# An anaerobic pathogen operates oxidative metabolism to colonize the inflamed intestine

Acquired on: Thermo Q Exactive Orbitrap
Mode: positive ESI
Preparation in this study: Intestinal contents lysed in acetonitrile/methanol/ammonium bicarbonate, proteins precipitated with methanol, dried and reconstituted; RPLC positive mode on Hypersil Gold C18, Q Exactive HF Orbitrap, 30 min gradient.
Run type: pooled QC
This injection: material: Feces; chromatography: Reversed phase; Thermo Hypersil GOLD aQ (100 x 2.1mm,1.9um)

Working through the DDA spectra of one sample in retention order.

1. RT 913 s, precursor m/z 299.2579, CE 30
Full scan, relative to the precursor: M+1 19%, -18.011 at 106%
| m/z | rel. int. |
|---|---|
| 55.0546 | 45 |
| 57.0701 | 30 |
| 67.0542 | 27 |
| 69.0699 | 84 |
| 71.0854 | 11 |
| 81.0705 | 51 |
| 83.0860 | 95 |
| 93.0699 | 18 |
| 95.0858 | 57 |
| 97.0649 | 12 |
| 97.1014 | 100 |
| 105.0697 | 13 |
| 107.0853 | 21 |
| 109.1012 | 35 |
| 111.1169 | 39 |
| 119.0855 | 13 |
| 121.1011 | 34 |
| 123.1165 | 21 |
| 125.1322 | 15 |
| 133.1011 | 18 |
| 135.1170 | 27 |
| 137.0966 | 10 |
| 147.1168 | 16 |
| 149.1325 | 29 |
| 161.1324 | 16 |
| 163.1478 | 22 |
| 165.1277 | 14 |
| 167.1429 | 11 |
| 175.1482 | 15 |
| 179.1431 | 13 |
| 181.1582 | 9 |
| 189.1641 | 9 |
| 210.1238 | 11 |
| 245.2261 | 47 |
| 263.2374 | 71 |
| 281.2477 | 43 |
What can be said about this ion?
The ion is C18H35O3+.
Annotated peaks: 55.0546 = C4H7+ | 57.0701 = C4H9+ | 67.0542 = C5H7+ | 69.0699 = C5H9+ | 71.0854 = C5H11+ | 81.0705 = C6H9+ | 83.0860 = C6H11+ | 93.0699 = C7H9+ | 95.0858 = C7H11+ | 97.0649 = C6H9O+ | 97.1014 = C7H13+ | 105.0697 = C8H9+ | 107.0853 = C8H11+ | 109.1012 = C8H13+ | 111.1169 = C8H15+ | 119.0855 = C9H11+ | 121.1011 = C9H13+ | 123.1165 = C9H15+ | 125.1322 = C9H17+ | 133.1011 = C10H13+ | 135.1170 = C10H15+ | 137.0966 = C9H13O+ | 147.1168 = C11H15+ | 149.1325 = C11H17+ | 161.1324 = C12H17+ | 163.1478 = C12H19+ | 167.1429 = C11H19O+ | 181.1582 = C12H21O+ | 245.2261 = C18H29+ | 263.2374 = C18H31O+ | 281.2477 = C18H33O2+

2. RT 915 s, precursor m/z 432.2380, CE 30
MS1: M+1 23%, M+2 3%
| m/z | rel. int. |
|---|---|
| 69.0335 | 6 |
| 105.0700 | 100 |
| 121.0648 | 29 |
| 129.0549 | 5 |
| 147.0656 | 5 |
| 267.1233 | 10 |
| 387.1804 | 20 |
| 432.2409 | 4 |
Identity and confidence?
Ion formula probably C24H34NO6+.
Annotated peaks: 69.0335 = C4H5O+ | 105.0700 = C8H9+ | 121.0648 = C8H9O+ | 129.0549 = C6H9O3+ | 147.0656 = C6H11O4+ | 267.1233 = C14H19O5+ | 387.1804 = C22H27O6+ | 432.2409 = C24H34NO6+ (precursor)

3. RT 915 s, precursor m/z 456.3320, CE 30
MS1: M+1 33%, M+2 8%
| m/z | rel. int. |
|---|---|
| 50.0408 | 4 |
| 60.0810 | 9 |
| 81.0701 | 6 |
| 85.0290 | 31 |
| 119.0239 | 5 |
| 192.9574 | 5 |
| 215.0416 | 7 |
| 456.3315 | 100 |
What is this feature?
Level 3: CAR 18:2;O2 | C25H45NO6 | [M+H]+.
Annotated peaks: 60.0810 = C3H10N+ | 81.0701 = C6H9+ | 85.0290 = C4H5O2+ | 456.3315 = C25H46NO6+ (precursor)

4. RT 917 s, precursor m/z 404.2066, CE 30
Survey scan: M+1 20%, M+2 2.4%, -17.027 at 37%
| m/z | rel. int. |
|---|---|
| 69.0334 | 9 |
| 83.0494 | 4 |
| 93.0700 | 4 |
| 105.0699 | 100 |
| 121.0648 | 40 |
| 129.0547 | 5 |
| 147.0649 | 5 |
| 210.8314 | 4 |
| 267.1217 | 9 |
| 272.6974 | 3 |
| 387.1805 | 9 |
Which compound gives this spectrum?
Likely formula C22H26O6 ([M+NH4]+, ion C22H30NO6+).
Ranked candidates for C22H26O6 [M+NH4]+: Cc1ccc(C2OC3COC(c4ccc(C)cc4)OC3C(C(O)CO)O2)cc1 (47%) | Cc1ccc(C2OCC(C(O)C(O)C3COC(c4ccc(C)cc4)O3)O2)cc1 (9%) | Cc1ccccc1C1OC2COC(c3ccccc3C)OC2C(C(O)CO)O1 (4%) | Cc1ccc(C2OCC(C3OC(c4ccc(C)cc4)OC3C(O)CO)O2)cc1 (3%) | other (37%)
Annotated peaks: 69.0334 = C4H5O+ | 93.0700 = C7H9+ | 105.0699 = C8H9+ | 121.0648 = C8H9O+ | 129.0547 = C6H9O3+ | 147.0649 = C6H11O4+ | 387.1805 = C22H27O6+

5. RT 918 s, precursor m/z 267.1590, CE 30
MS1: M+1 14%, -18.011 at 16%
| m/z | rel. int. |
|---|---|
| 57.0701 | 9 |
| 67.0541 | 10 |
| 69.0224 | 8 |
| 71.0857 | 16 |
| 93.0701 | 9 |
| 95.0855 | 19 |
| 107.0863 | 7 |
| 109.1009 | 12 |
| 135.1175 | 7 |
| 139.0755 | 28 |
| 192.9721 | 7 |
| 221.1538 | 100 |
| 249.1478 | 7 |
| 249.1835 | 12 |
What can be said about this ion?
The ion is C15H23O4+.
Annotated peaks: 57.0701 = C4H9+ | 67.0541 = C5H7+ | 71.0857 = C5H11+ | 93.0701 = C7H9+ | 95.0855 = C7H11+ | 107.0863 = C8H11+ | 109.1009 = C8H13+ | 135.1175 = C10H15+ | 139.0755 = C8H11O2+ | 221.1538 = C14H21O2+ | 249.1478 = C15H21O3+

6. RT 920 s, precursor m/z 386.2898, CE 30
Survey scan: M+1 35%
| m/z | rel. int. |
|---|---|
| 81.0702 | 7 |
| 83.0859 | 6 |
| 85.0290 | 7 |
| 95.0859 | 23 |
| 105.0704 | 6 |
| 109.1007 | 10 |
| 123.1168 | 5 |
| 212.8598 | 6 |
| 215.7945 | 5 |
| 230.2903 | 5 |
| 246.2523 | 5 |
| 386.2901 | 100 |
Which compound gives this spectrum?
The ion is C21H40NO5+.
Annotated peaks: 81.0702 = C6H9+ | 83.0859 = C6H11+ | 85.0290 = C4H5O2+ | 95.0859 = C7H11+ | 105.0704 = C8H9+ | 109.1007 = C8H13+ | 123.1168 = C9H15+ | 386.2901 = C21H40NO5+ (precursor)

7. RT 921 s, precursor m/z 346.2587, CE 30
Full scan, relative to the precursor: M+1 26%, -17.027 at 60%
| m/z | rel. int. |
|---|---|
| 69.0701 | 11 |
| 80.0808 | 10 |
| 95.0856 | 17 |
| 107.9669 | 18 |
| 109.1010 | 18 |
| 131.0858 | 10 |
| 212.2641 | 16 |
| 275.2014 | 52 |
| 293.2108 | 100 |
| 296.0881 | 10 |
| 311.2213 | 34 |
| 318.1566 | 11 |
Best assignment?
Likely formula C18H32O5 ([M+NH4]+, ion C18H36NO5+).
Annotated peaks: 69.0701 = C5H9+ | 95.0856 = C7H11+ | 109.1010 = C8H13+ | 131.0858 = C10H11+ | 275.2014 = C18H27O2+ | 293.2108 = C18H29O3+ | 311.2213 = C18H31O4+

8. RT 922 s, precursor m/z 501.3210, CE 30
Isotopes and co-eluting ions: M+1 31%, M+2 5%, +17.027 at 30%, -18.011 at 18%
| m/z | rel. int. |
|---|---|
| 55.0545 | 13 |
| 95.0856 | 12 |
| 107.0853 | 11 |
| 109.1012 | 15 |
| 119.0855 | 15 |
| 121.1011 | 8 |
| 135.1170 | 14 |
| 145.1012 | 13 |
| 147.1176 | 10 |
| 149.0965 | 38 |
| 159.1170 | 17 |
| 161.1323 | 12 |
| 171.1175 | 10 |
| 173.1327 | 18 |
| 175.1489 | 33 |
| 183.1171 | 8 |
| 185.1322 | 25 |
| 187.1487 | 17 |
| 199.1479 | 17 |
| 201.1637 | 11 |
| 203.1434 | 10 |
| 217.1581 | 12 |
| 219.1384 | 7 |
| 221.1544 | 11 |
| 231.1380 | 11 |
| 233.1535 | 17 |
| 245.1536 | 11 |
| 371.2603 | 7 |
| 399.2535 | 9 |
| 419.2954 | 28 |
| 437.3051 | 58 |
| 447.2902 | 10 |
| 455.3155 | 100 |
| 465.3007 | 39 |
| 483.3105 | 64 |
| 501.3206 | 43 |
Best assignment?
The ion is C30H45O6+.
Annotated peaks: 55.0545 = C4H7+ | 95.0856 = C7H11+ | 107.0853 = C8H11+ | 109.1012 = C8H13+ | 119.0855 = C9H11+ | 121.1011 = C9H13+ | 135.1170 = C10H15+ | 145.1012 = C11H13+ | 147.1176 = C11H15+ | 149.0965 = C10H13O+ | 159.1170 = C12H15+ | 161.1323 = C12H17+ | 171.1175 = C13H15+ | 173.1327 = C13H17+ | 175.1489 = C13H19+ | 183.1171 = C14H15+ | 185.1322 = C14H17+ | 187.1487 = C14H19+ | 199.1479 = C15H19+ | 201.1637 = C15H21+ | 203.1434 = C14H19O+ | 217.1581 = C15H21O+ | 219.1384 = C14H19O2+ | 221.1544 = C14H21O2+ | 231.1380 = C15H19O2+ | 233.1535 = C15H21O2+ | 245.1536 = C16H21O2+ | 399.2535 = C25H35O4+ | 419.2954 = C29H39O2+ | 437.3051 = C29H41O3+ | 447.2902 = C30H39O3+ | 455.3155 = C29H43O4+ | 465.3007 = C30H41O4+ | 483.3105 = C30H43O5+ | 501.3206 = C30H45O6+ (precursor)

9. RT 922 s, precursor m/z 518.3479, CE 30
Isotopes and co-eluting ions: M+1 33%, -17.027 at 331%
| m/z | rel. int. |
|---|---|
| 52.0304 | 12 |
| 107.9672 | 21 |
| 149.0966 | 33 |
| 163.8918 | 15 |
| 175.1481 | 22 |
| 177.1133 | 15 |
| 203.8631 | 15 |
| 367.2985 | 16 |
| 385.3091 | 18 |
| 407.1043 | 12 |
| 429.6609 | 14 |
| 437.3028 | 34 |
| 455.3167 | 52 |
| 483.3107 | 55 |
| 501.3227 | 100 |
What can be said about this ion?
Likely formula C30H44O6 ([M+NH4]+, ion C30H48NO6+).
Annotated peaks: 149.0966 = C10H13O+ | 175.1481 = C13H19+ | 367.2985 = C26H39O+ | 385.3091 = C26H41O2+ | 455.3167 = C29H43O4+ | 483.3107 = C30H43O5+ | 501.3227 = C30H45O6+

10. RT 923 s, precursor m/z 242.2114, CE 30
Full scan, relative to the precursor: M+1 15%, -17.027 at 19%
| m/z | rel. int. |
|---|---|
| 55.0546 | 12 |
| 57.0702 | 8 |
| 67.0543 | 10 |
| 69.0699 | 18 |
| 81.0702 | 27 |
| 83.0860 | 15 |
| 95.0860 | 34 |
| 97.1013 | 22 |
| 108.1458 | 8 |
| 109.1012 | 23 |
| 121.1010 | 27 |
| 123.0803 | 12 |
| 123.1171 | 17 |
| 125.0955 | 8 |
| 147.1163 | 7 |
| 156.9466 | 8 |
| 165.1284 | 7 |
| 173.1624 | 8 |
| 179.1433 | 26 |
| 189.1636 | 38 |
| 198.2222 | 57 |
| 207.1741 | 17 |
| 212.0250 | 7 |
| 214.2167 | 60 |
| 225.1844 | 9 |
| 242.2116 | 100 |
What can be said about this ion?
The ion is C14H28NO2+.
Annotated peaks: 55.0546 = C4H7+ | 57.0702 = C4H9+ | 67.0543 = C5H7+ | 69.0699 = C5H9+ | 81.0702 = C6H9+ | 83.0860 = C6H11+ | 95.0860 = C7H11+ | 97.1013 = C7H13+ | 109.1012 = C8H13+ | 121.1010 = C9H13+ | 123.0803 = C8H11O+ | 123.1171 = C9H15+ | 125.0955 = C8H13O+ | 147.1163 = C11H15+ | 165.1284 = C11H17O+ | 179.1433 = C12H19O+ | 189.1636 = C14H21+ | 198.2222 = C13H28N+ | 207.1741 = C14H23O+ | 214.2167 = C13H28NO+ | 225.1844 = C14H25O2+ | 242.2116 = C14H28NO2+ (precursor)

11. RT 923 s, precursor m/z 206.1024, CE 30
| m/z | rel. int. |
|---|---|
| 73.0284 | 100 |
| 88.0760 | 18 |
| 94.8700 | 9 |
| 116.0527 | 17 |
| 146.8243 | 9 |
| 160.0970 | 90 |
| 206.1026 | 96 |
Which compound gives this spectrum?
Likely formula C8H15NO5 ([M+H]+, ion C8H16NO5+). Likely class: Carboxylic acids and derivatives.
Ranked candidates for C8H15NO5 [M+H]+: O=COCCN(CCO)CCOC=O (in silico) (12%) | other (88%)
Annotated peaks: 73.0284 = C3H5O2+ | 88.0760 = C4H10NO+ | 160.0970 = C7H14NO3+ | 206.1026 = C8H16NO5+ (precursor)

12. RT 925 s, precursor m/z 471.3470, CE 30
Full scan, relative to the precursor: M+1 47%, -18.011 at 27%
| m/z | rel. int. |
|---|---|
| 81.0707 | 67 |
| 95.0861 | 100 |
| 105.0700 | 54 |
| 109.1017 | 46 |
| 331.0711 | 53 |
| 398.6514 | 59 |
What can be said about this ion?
The ion is C30H47O4+.
Ranked candidates for C30H48O5 [M+H-H2O]+: CC(=O)OCC(C)C(C)C=CC(C)C1CCC2C3CC(=O)C4(O)CC(O)CCC4(C)C3CCC12C (12%) | other (88%)
Annotated peaks: 81.0707 = C6H9+ | 95.0861 = C7H11+ | 105.0700 = C8H9+ | 109.1017 = C8H13+

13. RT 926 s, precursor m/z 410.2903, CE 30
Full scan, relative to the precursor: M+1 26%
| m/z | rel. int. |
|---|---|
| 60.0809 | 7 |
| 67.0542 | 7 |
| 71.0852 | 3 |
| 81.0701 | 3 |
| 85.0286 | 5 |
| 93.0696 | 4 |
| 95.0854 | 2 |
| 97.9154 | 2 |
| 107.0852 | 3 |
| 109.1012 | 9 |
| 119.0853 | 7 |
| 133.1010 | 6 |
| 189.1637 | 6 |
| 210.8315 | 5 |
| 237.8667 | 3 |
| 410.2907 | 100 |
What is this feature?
CAR 16:3;O, C23H39NO5, [M+H]+; acylcarnitine by its class-specific fragments. The places of the oxygens and of any double bond are not determined.
Annotated peaks: 60.0809 = C3H10N+ | 67.0542 = C5H7+ | 71.0852 = C5H11+ | 81.0701 = C6H9+ | 85.0286 = C4H5O2+ | 93.0696 = C7H9+ | 95.0854 = C7H11+ | 107.0852 = C8H11+ | 109.1012 = C8H13+ | 119.0853 = C9H11+ | 133.1010 = C10H13+ | 189.1637 = C14H21+ | 410.2907 = C23H40NO5+ (precursor)

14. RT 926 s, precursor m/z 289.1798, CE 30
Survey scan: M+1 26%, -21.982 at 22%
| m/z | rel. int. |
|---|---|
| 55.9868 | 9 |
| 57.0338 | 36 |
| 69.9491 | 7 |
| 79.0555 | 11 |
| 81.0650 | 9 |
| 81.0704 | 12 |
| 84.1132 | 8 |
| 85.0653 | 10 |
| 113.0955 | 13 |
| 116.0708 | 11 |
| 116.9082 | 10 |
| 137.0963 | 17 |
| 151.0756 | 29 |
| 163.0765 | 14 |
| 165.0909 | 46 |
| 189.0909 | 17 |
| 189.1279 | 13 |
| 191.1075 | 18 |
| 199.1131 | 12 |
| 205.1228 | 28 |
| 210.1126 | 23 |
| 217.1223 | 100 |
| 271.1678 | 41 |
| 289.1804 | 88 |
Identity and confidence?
The ion is C18H25O3+.
Annotated peaks: 57.0338 = C3H5O+ | 81.0704 = C6H9+ | 85.0653 = C5H9O+ | 113.0955 = C7H13O+ | 137.0963 = C9H13O+ | 151.0756 = C9H11O2+ | 165.0909 = C10H13O2+ | 189.0909 = C12H13O2+ | 189.1279 = C13H17O+ | 191.1075 = C12H15O2+ | 205.1228 = C13H17O2+ | 217.1223 = C14H17O2+ | 289.1804 = C18H25O3+ (precursor)

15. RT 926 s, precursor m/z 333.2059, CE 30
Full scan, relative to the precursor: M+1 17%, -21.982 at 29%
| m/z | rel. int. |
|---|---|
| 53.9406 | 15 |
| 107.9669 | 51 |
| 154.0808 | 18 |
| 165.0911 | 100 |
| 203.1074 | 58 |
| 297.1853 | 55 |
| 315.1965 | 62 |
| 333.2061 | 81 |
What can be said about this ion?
The ion is C20H29O4+.
Annotated peaks: 165.0911 = C10H13O2+ | 203.1074 = C13H15O2+ | 297.1853 = C20H25O2+ | 315.1965 = C20H27O3+ | 333.2061 = C20H29O4+ (precursor)

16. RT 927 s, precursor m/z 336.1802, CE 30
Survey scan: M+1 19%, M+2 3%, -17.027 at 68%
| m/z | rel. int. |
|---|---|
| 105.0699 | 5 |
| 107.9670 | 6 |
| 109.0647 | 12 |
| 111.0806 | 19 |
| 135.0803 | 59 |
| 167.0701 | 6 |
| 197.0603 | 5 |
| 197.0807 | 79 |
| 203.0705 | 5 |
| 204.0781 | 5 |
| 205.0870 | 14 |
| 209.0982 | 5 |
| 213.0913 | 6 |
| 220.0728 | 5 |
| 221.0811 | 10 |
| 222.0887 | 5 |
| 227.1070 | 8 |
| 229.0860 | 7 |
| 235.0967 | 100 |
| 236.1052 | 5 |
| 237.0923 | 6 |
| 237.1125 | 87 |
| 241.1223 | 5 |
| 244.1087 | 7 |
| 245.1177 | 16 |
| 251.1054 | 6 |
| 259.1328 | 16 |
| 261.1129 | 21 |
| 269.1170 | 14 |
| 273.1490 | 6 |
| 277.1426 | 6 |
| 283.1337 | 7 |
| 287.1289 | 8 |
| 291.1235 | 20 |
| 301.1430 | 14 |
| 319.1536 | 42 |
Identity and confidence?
Likely formula C18H22O5 ([M+NH4]+, ion C18H26NO5+).
Ranked candidates for C18H22O5 [M+NH4]+: COc1c(O)c(C)c2c(c1OC)OC(C)(CC=CC(C)=O)C=C2 (in silico) (11%) | other (89%)
Annotated peaks: 105.0699 = C8H9+ | 109.0647 = C7H9O+ | 111.0806 = C7H11O+ | 135.0803 = C9H11O+ | 167.0701 = C9H11O3+ | 197.0807 = C10H13O4+ | 203.0705 = C12H11O3+ | 205.0870 = C12H13O3+ | 221.0811 = C12H13O4+ | 227.1070 = C15H15O2+ | 235.0967 = C13H15O4+ | 237.1125 = C13H17O4+ | 241.1223 = C16H17O2+ | 245.1177 = C15H17O3+ | 259.1328 = C16H19O3+ | 261.1129 = C15H17O4+ | 269.1170 = C17H17O3+ | 273.1490 = C17H21O3+ | 283.1337 = C18H19O3+ | 287.1289 = C17H19O4+ | 291.1235 = C16H19O5+ | 301.1430 = C18H21O4+ | 319.1536 = C18H23O5+

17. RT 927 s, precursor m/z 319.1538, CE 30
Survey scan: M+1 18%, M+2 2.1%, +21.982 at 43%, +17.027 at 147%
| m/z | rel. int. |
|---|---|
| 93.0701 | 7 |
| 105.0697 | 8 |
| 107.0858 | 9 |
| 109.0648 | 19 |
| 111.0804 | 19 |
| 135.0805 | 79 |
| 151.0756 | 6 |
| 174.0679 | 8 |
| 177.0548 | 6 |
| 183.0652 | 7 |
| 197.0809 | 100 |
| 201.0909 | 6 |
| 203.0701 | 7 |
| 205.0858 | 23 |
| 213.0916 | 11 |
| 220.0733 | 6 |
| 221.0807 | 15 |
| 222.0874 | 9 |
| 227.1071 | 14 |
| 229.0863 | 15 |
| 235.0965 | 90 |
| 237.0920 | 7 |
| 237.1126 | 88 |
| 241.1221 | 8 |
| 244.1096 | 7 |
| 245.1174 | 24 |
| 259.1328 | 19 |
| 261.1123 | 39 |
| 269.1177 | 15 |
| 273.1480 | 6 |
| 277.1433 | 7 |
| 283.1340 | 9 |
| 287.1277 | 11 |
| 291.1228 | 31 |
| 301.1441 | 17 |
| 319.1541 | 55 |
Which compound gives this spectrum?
The ion is C18H23O5+. May be an in-source fragment of 16.
Annotated peaks: 93.0701 = C7H9+ | 105.0697 = C8H9+ | 107.0858 = C8H11+ | 109.0648 = C7H9O+ | 111.0804 = C7H11O+ | 135.0805 = C9H11O+ | 151.0756 = C9H11O2+ | 177.0548 = C10H9O3+ | 183.0652 = C9H11O4+ | 197.0809 = C10H13O4+ | 201.0909 = C13H13O2+ | 203.0701 = C12H11O3+ | 205.0858 = C12H13O3+ | 213.0916 = C14H13O2+ | 221.0807 = C12H13O4+ | 227.1071 = C15H15O2+ | 229.0863 = C14H13O3+ | 235.0965 = C13H15O4+ | 237.0920 = C16H13O2+ | 237.1126 = C13H17O4+ | 241.1221 = C16H17O2+ | 245.1174 = C15H17O3+ | 259.1328 = C16H19O3+ | 261.1123 = C15H17O4+ | 269.1177 = C17H17O3+ | 273.1480 = C17H21O3+ | 277.1433 = C16H21O4+ | 283.1340 = C18H19O3+ | 287.1277 = C17H19O4+ | 291.1228 = C16H19O5+ | 301.1441 = C18H21O4+ | 319.1541 = C18H23O5+ (precursor)

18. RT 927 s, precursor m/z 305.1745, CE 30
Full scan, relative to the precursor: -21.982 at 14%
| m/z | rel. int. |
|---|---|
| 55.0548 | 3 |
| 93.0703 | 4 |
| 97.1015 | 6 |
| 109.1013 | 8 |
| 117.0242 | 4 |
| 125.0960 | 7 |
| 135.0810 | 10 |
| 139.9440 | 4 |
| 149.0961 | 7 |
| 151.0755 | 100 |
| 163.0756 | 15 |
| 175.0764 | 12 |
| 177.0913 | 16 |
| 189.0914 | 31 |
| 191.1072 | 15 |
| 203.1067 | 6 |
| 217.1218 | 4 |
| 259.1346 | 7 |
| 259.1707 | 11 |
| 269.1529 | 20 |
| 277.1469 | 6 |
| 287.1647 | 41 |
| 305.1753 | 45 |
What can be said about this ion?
The ion is C18H25O4+.
Annotated peaks: 97.1015 = C7H13+ | 109.1013 = C8H13+ | 125.0960 = C8H13O+ | 135.0810 = C9H11O+ | 149.0961 = C10H13O+ | 151.0755 = C9H11O2+ | 163.0756 = C10H11O2+ | 175.0764 = C11H11O2+ | 177.0913 = C11H13O2+ | 189.0914 = C12H13O2+ | 191.1072 = C12H15O2+ | 203.1067 = C13H15O2+ | 217.1218 = C14H17O2+ | 269.1529 = C18H21O2+ | 287.1647 = C18H23O3+ | 305.1753 = C18H25O4+ (precursor)
